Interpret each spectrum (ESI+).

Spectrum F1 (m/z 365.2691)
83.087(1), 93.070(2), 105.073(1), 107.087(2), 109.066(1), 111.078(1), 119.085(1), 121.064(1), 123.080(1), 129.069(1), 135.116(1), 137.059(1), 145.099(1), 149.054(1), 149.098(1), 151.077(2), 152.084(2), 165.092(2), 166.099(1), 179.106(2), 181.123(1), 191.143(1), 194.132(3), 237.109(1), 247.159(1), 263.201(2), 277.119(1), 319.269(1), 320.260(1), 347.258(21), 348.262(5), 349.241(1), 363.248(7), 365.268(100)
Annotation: Ion C22H37O4+, likely [M+H]+ of C22H36O4; structure open. Estimated probability 0.91. tR 6.6 min.
Fragment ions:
  83.087 C6H11+
  93.070 C7H9+
  107.087 C8H11+
  119.085 C9H11+
  151.077 C9H11O2+
  165.092 C10H13O2+
  194.132 C12H18O2+•
  263.201 C17H27O2+ loss of C5H10O2
  347.258 C22H35O3+ loss of H2O
  365.268 C22H37O4+ (precursor)

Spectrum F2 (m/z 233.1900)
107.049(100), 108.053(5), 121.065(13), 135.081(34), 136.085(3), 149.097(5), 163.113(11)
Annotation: The ion is C16H25O+. Estimated probability 1.00. tR 6.7 min.
Fragment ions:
  107.049 C7H7O+ loss of C9H18
  121.065 C8H9O+ loss of C8H16
  135.081 C9H11O+ loss of C7H14
  149.097 C10H13O+ loss of C6H12
  163.113 C11H15O+ loss of C5H10

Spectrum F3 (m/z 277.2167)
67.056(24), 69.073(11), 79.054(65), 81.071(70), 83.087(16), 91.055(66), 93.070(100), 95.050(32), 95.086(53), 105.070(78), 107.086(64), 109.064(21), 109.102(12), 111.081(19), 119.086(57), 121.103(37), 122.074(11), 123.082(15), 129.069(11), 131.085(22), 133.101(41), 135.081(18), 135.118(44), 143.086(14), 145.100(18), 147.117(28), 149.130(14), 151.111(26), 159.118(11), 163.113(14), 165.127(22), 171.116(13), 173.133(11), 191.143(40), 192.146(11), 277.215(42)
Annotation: The ion is C18H29O2+. Class: Fatty Acyls. Estimated probability 1.00. tR 6.7 min.
Fragment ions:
  79.054 C6H7+ loss of C12H22O2
  81.071 C6H9+ loss of C12H20O2
  91.055 C7H7+ loss of C11H22O2
  93.070 C7H9+ loss of C11H20O2
  95.050 C6H7O+ loss of C12H22O
  95.086 C7H11+ loss of C11H18O2
  105.070 C8H9+ loss of C10H20O2
  107.086 C8H11+ loss of C10H18O2
  109.102 C8H13+ loss of C10H16O2
  111.081 C7H11O+ loss of C11H18O
  119.086 C9H11+ loss of C9H18O2
  122.074 C8H10O+•
  123.082 C8H11O+ loss of C10H18O
  133.101 C10H13+ loss of C8H16O2
  135.081 C9H11O+ loss of C9H18O
  143.086 C11H11+ loss of C7H18O2
  147.117 C11H15+ loss of C7H14O2
  159.118 C12H15+ loss of C6H14O2
  163.113 C11H15O+ loss of C7H14O
  165.127 C11H17O+ loss of C7H12O
  173.133 C13H17+ loss of C5H12O2
  191.143 C13H19O+ loss of C5H10O
  277.215 C18H29O2+ (precursor)

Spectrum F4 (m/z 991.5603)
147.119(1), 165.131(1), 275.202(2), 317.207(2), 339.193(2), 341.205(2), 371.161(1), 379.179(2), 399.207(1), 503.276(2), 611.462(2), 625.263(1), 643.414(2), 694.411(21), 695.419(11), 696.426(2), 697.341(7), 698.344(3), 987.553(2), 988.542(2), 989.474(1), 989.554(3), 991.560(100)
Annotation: Unknown. tR 6.9 min.

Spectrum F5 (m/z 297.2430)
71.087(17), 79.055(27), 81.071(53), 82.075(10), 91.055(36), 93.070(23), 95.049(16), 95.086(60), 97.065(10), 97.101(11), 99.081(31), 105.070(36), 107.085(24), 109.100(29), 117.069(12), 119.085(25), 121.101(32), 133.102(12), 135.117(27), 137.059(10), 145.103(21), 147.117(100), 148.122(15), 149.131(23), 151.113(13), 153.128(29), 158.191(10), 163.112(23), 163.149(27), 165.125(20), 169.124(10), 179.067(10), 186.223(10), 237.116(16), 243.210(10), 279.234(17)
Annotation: Ion C18H33O3+, likely [M+H]+ of C18H32O3; structure open. Estimated probability 0.77. tR 7.0 min.
Fragment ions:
  71.087 C5H11+
  79.055 C6H7+
  81.071 C6H9+
  91.055 C7H7+
  93.070 C7H9+
  95.049 C6H7O+
  95.086 C7H11+
  97.065 C6H9O+
  97.101 C7H13+
  99.081 C6H11O+ loss of C12H22O2
  105.070 C8H9+ loss of C10H24O3
  119.085 C9H11+ loss of C9H22O3
  121.101 C9H13+ loss of C9H20O3
  133.102 C10H13+ loss of C8H20O3
  135.117 C10H15+ loss of C8H18O3
  147.117 C11H15+ loss of C7H18O3
  153.128 C10H17O+ loss of C8H16O2
  163.112 C11H15O+ loss of C7H18O2
  163.149 C12H19+ loss of C6H14O3
  169.124 C10H17O2+ loss of C8H16O
  279.234 C18H31O2+ loss of H2O

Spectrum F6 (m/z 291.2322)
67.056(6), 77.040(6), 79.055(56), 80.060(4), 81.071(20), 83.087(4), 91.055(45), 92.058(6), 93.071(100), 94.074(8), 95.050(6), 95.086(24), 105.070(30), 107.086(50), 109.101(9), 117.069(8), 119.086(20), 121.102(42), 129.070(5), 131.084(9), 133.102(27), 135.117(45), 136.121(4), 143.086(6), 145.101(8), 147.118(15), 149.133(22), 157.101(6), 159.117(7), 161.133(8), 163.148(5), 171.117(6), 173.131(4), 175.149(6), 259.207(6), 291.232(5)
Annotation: The ion is C19H31O2+. Class: Fatty Acyls. Estimated probability 1.00. tR 7.0 min.
Fragment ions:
  79.055 C6H7+
  81.071 C6H9+
  83.087 C6H11+
  91.055 C7H7+
  93.071 C7H9+ loss of C12H22O2
  95.050 C6H7O+ loss of C13H24O
  95.086 C7H11+ loss of C12H20O2
  105.070 C8H9+ loss of C11H22O2
  107.086 C8H11+ loss of C11H20O2
  109.101 C8H13+ loss of C11H18O2
  117.069 C9H9+ loss of C10H22O2
  119.086 C9H11+ loss of C10H20O2
  121.102 C9H13+ loss of C10H18O2
  129.070 C10H9+ loss of C9H22O2
  133.102 C10H13+ loss of C9H18O2
  135.117 C10H15+ loss of C9H16O2
  143.086 C11H11+ loss of C8H20O2
  145.101 C11H13+ loss of C8H18O2
  147.118 C11H15+ loss of C8H16O2
  149.133 C11H17+ loss of C8H14O2
  159.117 C12H15+ loss of C7H16O2
  161.133 C12H17+ loss of C7H14O2
  163.148 C12H19+ loss of C7H12O2
  175.149 C13H19+ loss of C6H12O2
  259.207 C18H27O+ loss of CH4O
  291.232 C19H31O2+ (precursor)

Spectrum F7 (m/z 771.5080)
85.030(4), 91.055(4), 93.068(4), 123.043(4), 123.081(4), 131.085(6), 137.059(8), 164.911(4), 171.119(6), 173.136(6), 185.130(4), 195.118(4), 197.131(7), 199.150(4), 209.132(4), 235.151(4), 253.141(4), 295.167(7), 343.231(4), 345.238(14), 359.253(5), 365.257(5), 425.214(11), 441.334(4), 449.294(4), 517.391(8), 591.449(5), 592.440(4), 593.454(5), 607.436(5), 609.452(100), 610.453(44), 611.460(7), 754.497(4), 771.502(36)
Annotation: Not annotated. tR 7.4 min.

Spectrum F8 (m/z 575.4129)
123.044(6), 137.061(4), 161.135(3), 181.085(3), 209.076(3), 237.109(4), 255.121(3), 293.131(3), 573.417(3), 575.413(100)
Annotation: Unassigned. tR 7.5 min.

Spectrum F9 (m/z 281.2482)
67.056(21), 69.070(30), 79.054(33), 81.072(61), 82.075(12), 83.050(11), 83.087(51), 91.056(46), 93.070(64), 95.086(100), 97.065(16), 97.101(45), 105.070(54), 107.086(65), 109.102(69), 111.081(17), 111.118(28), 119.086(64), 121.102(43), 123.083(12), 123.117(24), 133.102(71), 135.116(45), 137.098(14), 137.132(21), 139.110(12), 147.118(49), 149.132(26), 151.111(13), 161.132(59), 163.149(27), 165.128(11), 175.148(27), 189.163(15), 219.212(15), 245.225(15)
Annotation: The ion is C18H33O2+. Class: Fatty Acyls. Estimated probability 1.00. tR 8.0 min.
Fragment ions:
  69.070 C5H9+
  79.054 C6H7+
  83.050 C5H7O+ loss of C13H26O
  83.087 C6H11+ loss of C12H22O2
  91.056 C7H7+ loss of C11H26O2
  93.070 C7H9+ loss of C11H24O2
  95.086 C7H11+ loss of C11H22O2
  97.065 C6H9O+ loss of C12H24O
  97.101 C7H13+ loss of C11H20O2
  105.070 C8H9+ loss of C10H24O2
  107.086 C8H11+ loss of C10H22O2
  109.102 C8H13+ loss of C10H20O2
  111.081 C7H11O+ loss of C11H22O
  111.118 C8H15+ loss of C10H18O2
  119.086 C9H11+ loss of C9H22O2
  121.102 C9H13+ loss of C9H20O2
  123.117 C9H15+ loss of C9H18O2
  133.102 C10H13+ loss of C8H20O2
  137.132 C10H17+ loss of C8H16O2
  147.118 C11H15+ loss of C7H18O2
  149.132 C11H17+ loss of C7H16O2
  163.149 C12H19+ loss of C6H14O2
  165.128 C11H17O+ loss of C7H16O
  219.212 C16H27+ loss of C2H6O2

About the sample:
Study organism: Rhinoceros
Acquired on: maXis
Preparation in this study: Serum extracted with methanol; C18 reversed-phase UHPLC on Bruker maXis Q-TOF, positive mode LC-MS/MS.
Title: SD Zoo - Rhino serum - 2020
Keywords: Rhino, serum metabolome
MassIVE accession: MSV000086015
